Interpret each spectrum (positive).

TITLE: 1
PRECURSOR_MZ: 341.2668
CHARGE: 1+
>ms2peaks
67.055=0.269 <C5H7+>
69.070=0.252 <C5H9+>
81.070=0.454 <C6H9+>
83.086=0.322 <C6H11+>
93.070=0.261 <C7H9+>
95.086=0.599 <C7H11+>
105.070=0.219 <C8H9+>
109.101=0.324 <C8H13+>
119.085=0.386 <C9H11+>
133.101=0.355 <C10H13+>
147.117=0.380 <C11H15+>
161.132=0.320 <C12H17+>
165.091=0.232 <C10H13O2+>
245.226=0.419
259.241=1.000 <C19H31+ (loss of CH6O4)>
277.252=0.818 <C19H33O+ (loss of CH2O2 + H2O)>
305.248=0.497 <C20H33O2+ (loss of 2 H2O)>
323.257=0.237 <C20H35O3+ (loss of H2O)>
-> Level 3: related to the [M+H]+ ion of Nephrosteranic acid, CCCCCCCCCCCC1OC(=O)C(C)C1C(=O)O, with +C3H6 (+42.0470 Da). Ion C20H37O4+, neutral C20H36O4. Reads as C3H6 more (longer chain). The scaffold is a hypothesis. Eluted at 676 s.

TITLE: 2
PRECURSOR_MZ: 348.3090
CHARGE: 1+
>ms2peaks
57.071=0.263
67.055=0.193
69.070=0.157
71.086=0.247 <C5H11+>
75.027=0.116
81.070=0.386 <C6H9+>
83.086=0.275 <C6H11+>
85.102=0.157 <C6H13+>
95.086=0.576 <C7H11+>
97.101=0.156 <C7H13+>
109.101=0.342 <C8H13+>
123.117=0.165 <C9H15+>
137.132=0.076 <C10H17+>
239.236=0.108 <C16H31O+>
257.247=0.146 <C16H33O2+ (loss of C3H9NO2)>
305.232=0.070
313.272=1.000 <C19H37O3+ (loss of H2O + NH3)>
314.276=0.160
-> Level 3: C19H38O4 | [M+NH4]+ | MG 16:0 or isomer. Class: monoacylglycerol. Eluted at 681 s.

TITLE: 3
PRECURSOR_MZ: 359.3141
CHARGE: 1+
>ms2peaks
57.071=0.560 <C4H9+>
67.055=0.383 <C5H7+>
69.070=0.244 <C5H9+>
71.086=0.562 <C5H11+>
81.070=0.703 <C6H9+>
83.086=0.317 <C6H11+>
85.101=0.340 <C6H13+>
89.060=0.050
95.086=1.000 <C7H11+>
96.089=0.055
97.101=0.373 <C7H13+>
109.101=0.472 <C8H13+>
111.117=0.113 <C8H15+>
123.117=0.211 <C9H15+>
137.132=0.075 <C10H17+>
285.278=0.083 <C18H37O2+ (loss of C3H6O2)>
341.303=0.379 <C21H41O3+ (loss of H2O)>
342.308=0.068
-> Lipid MG 18:0 (C21H42O4, [M+H]+), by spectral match. Belongs to monoacylglycerol. Eluted at 729 s.

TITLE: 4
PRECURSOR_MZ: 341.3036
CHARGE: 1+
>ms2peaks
55.055=0.111 <C4H7+>
57.034=0.190 <C3H5O+>
57.070=0.624 <C4H9+>
67.055=0.217 <C5H7+>
69.070=0.203 <C5H9+>
71.086=0.490 <C5H11+>
81.070=0.395 <C6H9+>
83.086=0.255 <C6H11+>
85.101=0.288 <C6H13+>
89.060=0.072
95.086=0.609 <C7H11+>
97.101=0.216 <C7H13+>
103.075=0.082 <C5H11O2+>
109.101=0.289 <C8H13+>
111.117=0.085 <C8H15+>
123.117=0.107 <C9H15+>
285.278=0.131 <C18H37O2+ (loss of C3H4O)>
341.303=1.000 <C21H41O3+ (precursor)>
-> The ion is C21H41O3+. Class: Glycerolipids. Eluted at 729 s.

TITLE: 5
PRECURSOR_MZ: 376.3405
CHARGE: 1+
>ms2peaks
55.055=0.048
57.071=0.291
67.055=0.196
69.070=0.182
71.086=0.304 <C5H11+>
81.070=0.412 <C6H9+>
83.086=0.250 <C6H11+>
85.102=0.209 <C6H13+>
95.086=0.644 <C7H11+>
97.101=0.314 <C7H13+>
109.101=0.352 <C8H13+>
111.117=0.140 <C8H15+>
123.117=0.221 <C9H15+>
137.132=0.076 <C10H17+>
267.268=0.081 <C18H35O+>
285.278=0.134 <C18H37O2+ (loss of C3H9NO2)>
341.303=1.000 <C21H41O3+ (loss of H2O + NH3)>
342.307=0.216
-> [M+NH4]+ of C21H42O4. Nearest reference: MG 18:0; the fit is partial. Class: monoacylglycerol. Eluted at 731 s.

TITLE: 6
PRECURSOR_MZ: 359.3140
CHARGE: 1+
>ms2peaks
55.055=0.116 <C4H7+>
57.034=0.047 <C3H5O+>
57.071=0.683 <C4H9+>
67.055=0.377 <C5H7+>
69.070=0.291 <C5H9+>
71.086=0.456 <C5H11+>
81.070=0.646 <C6H9+>
83.086=0.305 <C6H11+>
85.102=0.290 <C6H13+>
95.086=1.000 <C7H11+>
97.101=0.376 <C7H13+>
109.101=0.435 <C8H13+>
111.117=0.130 <C8H15+>
123.117=0.246 <C9H15+>
137.132=0.050 <C10H17+>
285.279=0.125 <C18H37O2+ (loss of C3H6O2)>
341.304=0.393 <C21H41O3+ (loss of H2O)>
342.307=0.058
-> C21H42O4, seen as [M+H]+: MG 18:0. Belongs to monoacylglycerol. Eluted at 750 s.

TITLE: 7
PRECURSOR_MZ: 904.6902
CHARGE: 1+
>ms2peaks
63.987=0.031
69.070=0.055 <C5H9+>
71.086=0.085 <C5H11+>
72.919=0.036
73.065=0.060 <C4H9O+>
80.969=0.030
85.012=0.033
85.102=0.057 <C6H13+>
87.044=0.219 <C4H7O2+>
89.060=1.000 <C4H9O2+>
133.085=0.381 <C6H13O3+>
148.817=0.051
238.786=0.047
304.248=0.041 <C16H34NO4+>
524.738=0.040
-> Ion C46H98NO15+, likely [M+NH4]+ of C46H94O15; structure open. Class: Organooxygen compounds. Eluted at 753 s.
Possible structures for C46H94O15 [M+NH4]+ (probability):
  0.49 CCCCCCCCCCCCCCCCCCOCCOCCOCCOCCOCCOCCOCCOCCOCCOCCOCCOCCOCCOCCO
  0.51 something else

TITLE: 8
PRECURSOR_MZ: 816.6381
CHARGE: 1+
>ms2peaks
57.071=0.104 <C4H9+>
62.984=0.037
69.070=0.055 <C5H9+>
71.086=0.225 <C5H11+>
73.065=0.097 <C4H9O+>
85.101=0.077 <C6H13+>
87.045=0.196 <C4H7O2+>
89.060=1.000 <C4H9O2+>
97.101=0.070 <C7H13+>
117.091=0.053 <C6H13O2+>
133.086=0.369 <C6H13O3+>
177.112=0.073 <C8H17O4+>
284.857=0.048
320.233=0.053
-> Ion C42H90NO13+, likely [M+NH4]+ of C42H86O13; structure open. Class: Organooxygen compounds. Eluted at 758 s.
Possible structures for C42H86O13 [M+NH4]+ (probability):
  0.49 CCCCCCCCCCCCCCCCCCOCCOCCOCCOCCOCCOCCOCCOCCOCCOCCOCCOCCO
  0.51 something else

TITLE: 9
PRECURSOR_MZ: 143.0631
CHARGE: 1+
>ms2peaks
58.906=0.025
69.045=0.486 <C3H5N2+ (loss of C3H6S)>
75.027=0.059 <C3H7S+ (loss of C3H4N2)>
103.896=0.031
135.102=0.048
143.063=1.000 <C6H11N2S+ (precursor)>
-> Ion C6H11N2S+, likely [M+H]+ of C6H10N2S; structure open. Eluted at 781 s.
Possible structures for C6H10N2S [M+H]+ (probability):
  0.15 2-pyrazol-1-ylpropane-2-thiol, CC(C)(S)n1cccn1
  0.04 2-imidazol-1-ylpropane-2-thiol, CC(C)(S)n1ccnc1
  0.04 1-imidazol-1-ylpropane-1-thiol, CCC(S)n1ccnc1
  0.03 3-imidazol-1-ylpropane-1-thiol, SCCCn1ccnc1
  0.74 something else

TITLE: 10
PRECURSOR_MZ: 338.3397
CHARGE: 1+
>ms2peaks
57.070=0.356 <C4H9+>
67.055=0.360 <C5H7+>
69.070=0.981 <C5H9+>
81.070=0.774 <C6H9+>
83.086=1.000 <C6H11+>
95.086=0.972 <C7H11+>
97.101=0.954 <C7H13+>
100.076=0.431 <C5H10NO+>
109.101=0.591 <C8H13+>
111.080=0.365 <C7H11O+>
111.117=0.484 <C8H15+>
114.091=0.416 <C6H12NO+>
121.101=0.498 <C9H13+>
135.116=0.762 <C10H15+>
149.132=0.501 <C11H17+>
303.303=0.555 <C22H39+ (loss of H2O + NH3)>
321.313=0.360
338.339=0.507 <C22H44NO+ (precursor)>
-> [M+H]+ of FA 22:1 amide, C22H43NO; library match, given at the level the spectrum supports. Double-bond position and branching are not determined. (fatty acid amide). Eluted at 815 s.

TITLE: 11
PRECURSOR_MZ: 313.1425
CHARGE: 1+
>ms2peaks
91.055=1.000 <C7H7+>
126.019=0.033
149.023=0.464 <C8H5O3+>
260.720=0.039
-> Benzyl butyl phthalate, CCCCOC(=O)c1ccccc1C(=O)OCc1ccccc1 or a close isomer (C19H20O4, [M+H]+). Class: Benzene and substituted derivatives. Eluted at 817 s.
Possible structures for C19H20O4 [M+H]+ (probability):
  0.93 Benzyl butyl phthalate, CCCCOC(=O)c1ccccc1C(=O)OCc1ccccc1
  0.07 something else

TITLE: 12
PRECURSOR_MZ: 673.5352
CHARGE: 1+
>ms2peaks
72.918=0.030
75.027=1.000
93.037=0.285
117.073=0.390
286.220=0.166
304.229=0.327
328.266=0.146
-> No annotation. Eluted at 831 s.

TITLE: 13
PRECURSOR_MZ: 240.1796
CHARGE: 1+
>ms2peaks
59.050=0.614 <C3H7O+>
77.000=0.052
103.075=1.000 <C5H11O2+>
105.034=0.163
145.044=0.078
149.024=0.086
155.158=0.064
163.075=0.145
198.248=0.069
229.050=0.070
-> Best structure, with high confidence: Tetraglyme, COCCOCCOCCOCCOC (C10H22O5, [M+NH4]+). Class: Organooxygen compounds. Eluted at 833 s.
Possible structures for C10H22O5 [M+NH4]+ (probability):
  0.95 Tetraglyme, COCCOCCOCCOCCOC
  0.05 something else

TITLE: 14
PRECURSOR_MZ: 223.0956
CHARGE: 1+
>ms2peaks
113.964=0.165
141.958=0.146
149.023=1.000 <C8H5O3+ (loss of C4H10O)>
150.026=0.049
159.969=0.036
177.054=0.110 <C10H9O3+ (loss of C2H6O)>
-> Best structure, with high confidence: Diethyl phthalate, CCOC(=O)c1ccccc1C(=O)OCC (C12H14O4, [M+H]+). Class: Benzene and substituted derivatives. Eluted at 871 s.
Possible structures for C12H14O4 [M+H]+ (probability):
  0.95 Diethyl phthalate, CCOC(=O)c1ccccc1C(=O)OCC
  0.05 something else

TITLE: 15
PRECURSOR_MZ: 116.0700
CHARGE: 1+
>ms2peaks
59.050=0.057 <C3H7O+ (loss of C2H3NO)>
70.066=0.278 <C4H8N+ (loss of CH2O2)>
72.081=0.050 <C4H10N+ (loss of CO2)>
74.938=0.036
75.027=0.069
88.076=1.000 <C4H10NO+ (loss of CO)>
89.060=0.042 <C4H9O2+ (loss of HCN)>
116.071=0.375 <C5H10NO2+ (precursor)>
-> Ion C5H10NO2+, likely [M+H]+ of C5H9NO2; structure open. Eluted at 891 s.

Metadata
The study covers: Bacteria, Fungi
Mass spectrometer: Q Exactive Plus
Study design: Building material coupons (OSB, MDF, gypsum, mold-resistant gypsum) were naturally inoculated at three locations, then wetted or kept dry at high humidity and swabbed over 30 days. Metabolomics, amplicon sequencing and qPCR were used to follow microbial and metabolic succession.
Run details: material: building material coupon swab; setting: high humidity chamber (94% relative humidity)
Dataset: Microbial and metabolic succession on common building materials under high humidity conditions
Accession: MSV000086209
